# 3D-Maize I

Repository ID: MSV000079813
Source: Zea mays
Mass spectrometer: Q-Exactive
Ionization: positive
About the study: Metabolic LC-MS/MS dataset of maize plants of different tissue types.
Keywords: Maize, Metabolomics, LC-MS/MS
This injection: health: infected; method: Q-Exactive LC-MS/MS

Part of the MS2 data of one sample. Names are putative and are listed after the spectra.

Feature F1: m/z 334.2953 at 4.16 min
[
79.055 [4%] C6H7+
81.071 [20%]
83.087 [17%]
91.056 [11%]
93.071 [6%] C7H9+
95.086 [24%] C7H11+
97.103 [5%]
99.046 [4%]
107.087 [5%] C8H11+
109.103 [14%]
111.082 [3%]
116.072 [4%]
119.050 [4%]
121.102 [5%] C9H13+
123.117 [19%] C9H15+
124.113 [3%]
129.092 [8%] C7H13O2+
135.118 [3%]
137.097 [4%]
145.051 [4%]
147.044 [26%]
147.082 [4%]
151.076 [9%]
175.099 [6%]
202.109 [6%]
219.101 [5%]
239.025 [5%]
262.256 [4%]
280.263 [44%] C18H34NO+ (loss of 3 H2O)
281.272 [10%]
298.274 [48%] C18H36NO2+ (loss of 2 H2O)
299.283 [15%]
316.285 [100%] C18H38NO3+ (loss of H2O)
317.287 [29%]
318.294 [3%]
334.295 [76%] C18H40NO4+ precursor
]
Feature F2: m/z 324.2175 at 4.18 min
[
81.071 [6%]
86.097 [100%] C5H12N+
87.101 [3%]
91.055 [3%] C7H7+
93.071 [10%] C7H9+
105.071 [7%]
107.086 [3%] C8H11+
109.066 [6%]
119.087 [4%] C9H11+
123.119 [6%]
128.109 [12%]
131.087 [3%]
132.102 [48%] C6H14NO2+
133.103 [21%]
134.107 [2%]
145.051 [3%]
147.046 [6%]
147.117 [20%] C11H15+
148.122 [3%]
149.098 [3%]
149.134 [2%]
151.077 [6%]
151.112 [88%] C10H15O+
152.117 [8%]
165.129 [2%] C11H17O+
175.114 [7%]
193.125 [8%]
202.110 [3%]
260.201 [13%] C17H26NO+ (loss of CH2O2 + H2O)
278.183 [3%]
278.211 [48%] C17H28NO2+ (loss of CH2O2)
279.098 [10%]
279.219 [9%]
280.098 [2%]
306.212 [8%]
324.217 [25%] C18H30NO4+ precursor
]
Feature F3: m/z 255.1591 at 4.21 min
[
83.086 [2%]
87.045 [2%]
93.070 [1%]
95.086 [5%] C7H11+
107.086 [2%]
109.102 [16%] C8H13+
110.105 [2%]
111.081 [3%]
119.086 [1%]
121.102 [1%]
123.081 [1%]
123.117 [2%]
125.096 [4%] C8H13O+
135.081 [3%]
135.117 [2%]
137.096 [6%] C9H13O+
139.075 [12%] C8H11O2+
140.079 [1%]
149.132 [11%] C11H17+
150.136 [1%]
151.112 [2%]
151.148 [10%] C11H19+
152.152 [2%]
153.091 [2%]
167.143 [7%] C11H19O+ (loss of C3H4O3)
172.097 [2%]
173.100 [1%]
175.149 [3%]
177.128 [1%]
191.143 [3%]
193.159 [3%]
195.138 [100%] C12H19O2+ (loss of C2H4O2)
196.141 [16%]
199.096 [1%]
237.148 [2%]
255.159 [10%] C14H23O4+ precursor
]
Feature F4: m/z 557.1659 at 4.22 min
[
81.034 [1%]
99.044 [2%]
109.029 [3%]
117.034 [3%]
127.039 [2%]
145.028 [23%] C9H5O2+
146.032 [3%]
149.060 [1%]
169.050 [16%] C8H9O4+
170.053 [2%]
177.055 [100%] C10H9O3+
178.058 [12%]
285.075 [2%]
303.086 [3%]
345.097 [1%]
]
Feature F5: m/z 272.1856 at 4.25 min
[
81.071 [2%]
95.087 [2%]
102.093 [1%]
107.087 [2%]
109.101 [8%] C8H13+
123.119 [2%]
133.066 [1%]
137.098 [3%]
139.075 [6%] C8H11O2+
149.133 [4%] C11H17+
151.150 [5%]
159.022 [1%]
167.146 [4%]
175.151 [2%]
191.145 [2%]
193.162 [4%]
195.113 [3%]
195.138 [100%] C12H19O2+ (loss of C2H7NO2)
196.141 [16%]
237.150 [1%]
255.135 [3%]
255.159 [58%] C14H23O4+ (loss of NH3)
256.162 [12%]
]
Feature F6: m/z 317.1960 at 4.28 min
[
79.055 [2%]
81.071 [12%]
83.050 [17%] C5H7O+
83.087 [3%]
86.097 [2%]
91.055 [3%]
93.071 [9%]
95.087 [11%]
97.066 [13%]
101.061 [88%]
102.065 [3%]
107.086 [13%] C8H11+
108.091 [2%]
109.103 [8%]
111.044 [100%] C6H7O2+
111.082 [3%]
112.049 [11%]
117.033 [2%]
121.103 [2%]
123.118 [3%]
129.055 [82%] C6H9O3+
130.060 [9%]
135.117 [47%] C10H15+
136.122 [9%]
147.065 [62%] C6H11O4+
148.070 [2%]
153.127 [73%] C10H17O+
154.133 [9%]
171.138 [37%] C10H19O2+
172.143 [3%]
177.209 [2%]
202.110 [2%]
205.052 [3%]
281.179 [15%]
282.182 [2%]
299.190 [9%]
]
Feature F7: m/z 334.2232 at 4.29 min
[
81.071 [17%]
83.050 [7%] C5H7O+
91.055 [4%]
95.087 [8%] C7H11+
97.066 [6%] C6H9O+
101.060 [53%] C5H9O2+
107.087 [5%]
111.044 [100%] C6H7O2+
112.048 [6%]
123.118 [16%]
129.055 [82%] C6H9O3+
130.060 [7%]
135.117 [41%] C10H15+
136.122 [6%]
147.065 [65%] C6H11O4+
153.127 [68%] C10H17O+
154.132 [7%]
171.138 [74%] C10H19O2+
202.109 [4%]
204.885 [4%]
281.174 [26%]
299.185 [30%]
317.201 [4%]
]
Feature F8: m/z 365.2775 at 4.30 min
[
81.070 [1%]
95.086 [1%]
126.053 [45%] C4H9NNaO2+
127.056 [2%]
183.174 [1%]
240.232 [27%] C15H30NO+
241.235 [5%]
262.214 [41%] C15H29NNaO+
263.217 [9%]
264.222 [1%]
301.132 [1%]
307.272 [53%] C17H36N2NaO+ (loss of C2H2O2)
308.275 [13%]
309.278 [1%]
319.143 [2%]
321.288 [1%]
365.277 [100%] C19H38N2NaO3+ precursor
]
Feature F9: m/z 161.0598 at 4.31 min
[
79.055 [8%] C6H7+ (loss of C4H2O2)
84.960 [2%]
91.055 [3%]
95.050 [2%]
103.055 [12%] C8H7+ (loss of C2H2O2)
105.070 [100%] C8H9+ (loss of C2O2)
106.074 [10%]
115.054 [20%] C9H7+ (loss of CH2O2)
116.058 [2%]
116.071 [11%]
116.966 [2%]
118.042 [8%]
131.049 [5%] C9H7O+ (loss of CH2O)
133.065 [70%] C9H9O+ (loss of CO)
134.068 [8%]
139.982 [4%]
143.060 [5%]
144.065 [1%]
161.060 [18%] C10H9O2+ precursor
]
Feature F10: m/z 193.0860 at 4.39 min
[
79.055 [3%] C6H7+
91.055 [2%] C7H7+ benzyl/tropylium
103.055 [2%] C8H7+ (loss of C3H6O3)
105.070 [46%] C8H9+ (loss of C3H4O3)
106.074 [4%]
107.049 [1%]
107.960 [2%]
109.959 [2%]
110.060 [1%]
115.054 [7%] C9H7+ (loss of C2H6O3)
118.042 [2%]
133.065 [65%] C9H9O+ (loss of C2H4O2)
134.068 [8%]
135.044 [30%] C8H7O2+ (loss of C3H6O)
135.117 [2%]
143.060 [3%]
161.060 [100%] C10H9O2+ (loss of CH4O)
162.063 [14%]
166.050 [5%]
177.055 [2%]
193.086 [10%] C11H13O3+ precursor
]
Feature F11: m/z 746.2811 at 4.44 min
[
91.055 [3%]
107.050 [4%]
119.049 [7%] C8H7O+
147.044 [100%] C9H7O2+
148.047 [11%]
167.070 [8%] C9H11O3+
187.075 [1%]
201.091 [1%]
229.086 [6%] C14H13O3+
231.101 [5%]
248.082 [2%]
263.106 [3%]
276.078 [1%]
290.093 [1%]
291.101 [5%]
292.106 [1%]
307.094 [2%]
308.103 [3%]
318.088 [1%]
319.096 [4%]
320.103 [1%]
321.075 [1%]
323.127 [5%]
336.099 [3%]
337.106 [3%]
351.122 [10%] C21H19O5+
352.127 [4%]
353.100 [2%]
368.125 [6%]
369.130 [2%]
383.149 [65%] C22H23O6+
384.152 [17%]
385.154 [1%]
547.194 [2%]
]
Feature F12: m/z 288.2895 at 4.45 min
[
81.071 [1%]
83.086 [18%] C6H11+
85.102 [3%] C6H13+
88.076 [10%]
89.080 [1%]
90.977 [8%]
95.087 [1%]
101.025 [1%]
101.098 [2%]
106.087 [27%]
107.091 [1%]
119.036 [2%]
123.119 [1%]
127.040 [1%]
155.108 [2%]
173.120 [2%]
201.114 [1%]
202.110 [1%]
220.938 [2%]
239.023 [3%]
242.248 [5%] C15H32NO+ (loss of C2H6O)
245.142 [2%]
254.248 [1%]
257.034 [3%]
270.282 [1%]
273.136 [1%]
288.289 [100%] C17H38NO2+ precursor
]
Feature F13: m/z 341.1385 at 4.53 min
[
81.071 [2%]
105.071 [3%]
109.066 [1%]
122.037 [2%]
123.118 [3%]
133.067 [4%]
137.060 [100%] C8H9O2+
138.063 [11%]
147.045 [1%]
147.082 [3%]
149.062 [3%]
161.060 [13%] C10H9O2+
175.075 [28%] C11H11O2+
176.081 [4%]
187.075 [15%] C12H11O2+
188.082 [3%]
191.088 [4%]
199.075 [11%] C13H11O2+
219.080 [9%] C16H11O+
220.089 [4%]
231.080 [5%] C17H11O+
240.232 [8%]
247.075 [7%] C17H11O2+ (loss of C3H10O3)
248.085 [4%]
251.106 [27%] C17H15O2+ (loss of C3H6O3)
252.110 [5%]
259.080 [3%]
263.111 [3%]
279.101 [15%] C18H15O3+ (loss of C2H6O2)
280.106 [5%]
291.101 [7%]
292.107 [5%]
308.109 [1%]
311.127 [16%] C19H19O4+ (loss of CH2O)
312.136 [4%]
323.132 [3%]
]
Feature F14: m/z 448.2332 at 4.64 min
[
81.034 [4%]
83.050 [2%]
105.070 [2%]
107.086 [2%]
111.044 [3%]
123.082 [1%]
129.055 [3%]
133.065 [100%] C9H9O+
134.068 [11%]
147.067 [1%]
151.075 [4%] C9H11O2+
155.070 [4%]
279.122 [8%] C15H19O5+
280.127 [2%]
297.133 [25%] C15H21O6+
298.136 [5%]
433.207 [3%]
]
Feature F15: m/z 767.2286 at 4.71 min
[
145.846 [1%]
147.045 [3%]
181.180 [1%]
184.062 [1%]
184.076 [8%]
243.914 [1%]
246.194 [1%]
365.063 [31%] C18H14NaO7+
366.073 [8%]
380.086 [15%] C19H17NaO7+•
381.094 [3%]
393.206 [1%]
395.063 [5%] C17H15O11+
395.110 [100%] C20H20NaO7+
396.113 [26%]
413.123 [1%]
]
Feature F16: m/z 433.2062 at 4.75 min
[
81.071 [2%]
83.051 [7%]
83.087 [1%]
85.066 [1%]
87.045 [2%]
88.062 [1%]
89.861 [1%]
90.978 [1%]
101.061 [2%]
111.044 [16%] C6H7O2+
119.087 [5%]
123.119 [5%]
127.077 [4%]
129.056 [3%]
133.066 [6%]
134.069 [2%]
145.066 [2%]
147.046 [5%]
155.070 [100%] C8H11O3+
156.076 [8%]
173.081 [19%] C8H13O4+
202.110 [2%]
217.110 [13%]
218.114 [2%]
230.249 [2%]
234.931 [1%]
255.254 [2%]
262.919 [1%]
345.157 [1%]
356.972 [1%]
389.189 [8%]
400.329 [1%]
412.126 [2%]
413.009 [2%]
433.205 [33%] C20H33O10+ precursor
]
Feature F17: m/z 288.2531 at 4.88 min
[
81.071 [1%]
83.086 [2%]
88.076 [53%] C4H10NO+
89.080 [2%]
90.977 [2%]
95.086 [3%]
106.087 [100%] C4H12NO2+
107.090 [5%]
109.102 [1%]
135.081 [3%]
169.051 [3%]
227.200 [21%] C14H27O2+ (loss of C2H7NO)
228.204 [5%]
236.088 [2%]
249.109 [7%]
270.243 [3%]
288.253 [15%] C16H34NO3+ precursor
]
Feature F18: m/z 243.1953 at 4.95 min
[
81.071 [14%]
83.086 [100%] C6H11+
84.090 [5%]
85.065 [25%] C5H9O+
85.102 [2%] C6H13+
86.061 [2%]
93.071 [4%] C7H9+
95.086 [23%] C7H11+
97.102 [13%] C7H13+
99.082 [6%]
105.071 [2%] C8H9+
107.086 [9%] C8H11+
109.102 [19%] C8H13+
110.106 [2%]
111.081 [2%] C7H11O+
111.119 [2%]
114.093 [2%]
119.087 [5%]
121.103 [5%]
123.117 [13%] C9H15+
133.103 [7%]
135.118 [3%]
137.098 [2%]
147.118 [2%] C11H15+ (loss of C3H12O3)
155.072 [2%]
155.107 [9%]
161.135 [2%]
179.182 [6%]
189.164 [16%] C14H21+ (loss of 3 H2O)
197.193 [5%]
207.178 [5%]
225.186 [2%] C14H25O2+ (loss of H2O)
226.219 [2%]
227.131 [5%]
227.201 [12%]
243.195 [23%] C14H27O3+ precursor
]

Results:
F1 (334.2953): Ion C18H40NO4+, likely [M+H]+ of C18H39NO4; structure open.
F2 (324.2175): [M+H]+, C18H29NO4, CCC=CCC1C(=O)CCC1CC(=O)NC(C(=O)O)C(C)CC, JA-L-Ile [level 2] Stereochemistry is not determined. (Carboxylic acids and derivatives)
F3 (255.1591): The ion is C14H23O4+.
F4 (557.1659): The ion is C28H29O12+. Class: Cinnamic acids and derivatives.
F5 (272.1856): Ion C14H26NO4+, likely [M+NH4]+ of C14H22O4; structure open.
Ranked candidates for C14H22O4 [M+NH4]+: CCC1(C(C)C)OC(=O)C(=C(C)OC(C)=O)C1C: 0.17 | CC(C)(C)CC(C)(C)C1=CC(=O)OC1CC(=O)O: 0.06 | CCC1(CC)OC(=O)C(=C(C)OC(C)=O)C1(C)C: 0.05 | something else: 0.72
F6 (317.1960): Ion C16H29O6+, likely [M+H]+ of C16H28O6; structure open.
F7 (334.2232): Ion C16H32NO6+, likely [M+NH4]+ of C16H28O6; structure open.
Ranked candidates for C16H28O6 [M+NH4]+: O=C(O)CCCCCCCCCOC(=O)CCCCC(=O)O (in silico): 0.17 | something else: 0.83
F8 (365.2775): [M+Na]+ of C19H38N2O3: Lauramidopropyl betaine, CCCCCCCCCCCC(=O)NCCC[N+](C)(C)CC(=O)[O-], or an isomer much like it. Class: Carboxylic acids and derivatives.
Ranked candidates for C19H38N2O3 [M+Na]+: Lauramidopropyl betaine, CCCCCCCCCCCC(=O)NCCC[N+](C)(C)CC(=O)[O-]: 0.92 | something else: 0.08
F9 (161.0598): The ion is C10H9O2+. May be an in-source fragment.
F10 (193.0860): Putatively Sinapyl alcohol (C11H14O4, [M+H-H2O]+): c1(C=CCO)cc(OC)c(O)c(OC)c1
F11 (746.2811): Ion C40H44NO13+, likely [M+NH4]+ of C40H40O13; structure open.
Ranked candidates for C40H40O13 [M+NH4]+: COc1cc(C2OC(c3cc(OC)c(O)c(OC)c3)C(COC(=O)C=Cc3ccc(O)cc3)C2COC(=O)C=Cc2ccc(O)cc2)cc(OC)c1O: 0.30 | COc1cc(C2OC(c3cc(OC)c(O)c(OC)c3)C(COC(=O)C=Cc3ccc(O)cc3)C2COC(=O)C=Cc2ccc(O)cc2)cc(CO)c1O: 0.07 | something else: 0.63
F12 (288.2895): The ion is C17H38NO2+.
F13 (341.1385): The ion is C20H21O5+.
F14 (448.2332): Ion C24H34NO7+, likely [M+NH4]+ of C24H30O7; structure open.
F15 (767.2286): The ion is C40H40NaO14+. Class: Flavonoids.
F16 (433.2062): The ion is C20H33O10+. This ion alone may not settle the call.
F17 (288.2531): [M+H]+ of C16H33NO3: Lauryl diethanolamide, CCCCCCCCCCCC(=O)N(CCO)CCO, or an isomer much like it. Class: Fatty Acyls.
Ranked candidates for C16H33NO3 [M+H]+: Lauryl diethanolamide, CCCCCCCCCCCC(=O)N(CCO)CCO: 0.16 | something else: 0.84
F18 (243.1953): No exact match. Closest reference: Brassylic acid, O=C(O)CCCCCCCCCCCC(=O)O ([M+H-H2O]+ 227.1642), shifted by +16.0313 (+CH4). Ion formula C14H27O3+. The link is tentative.
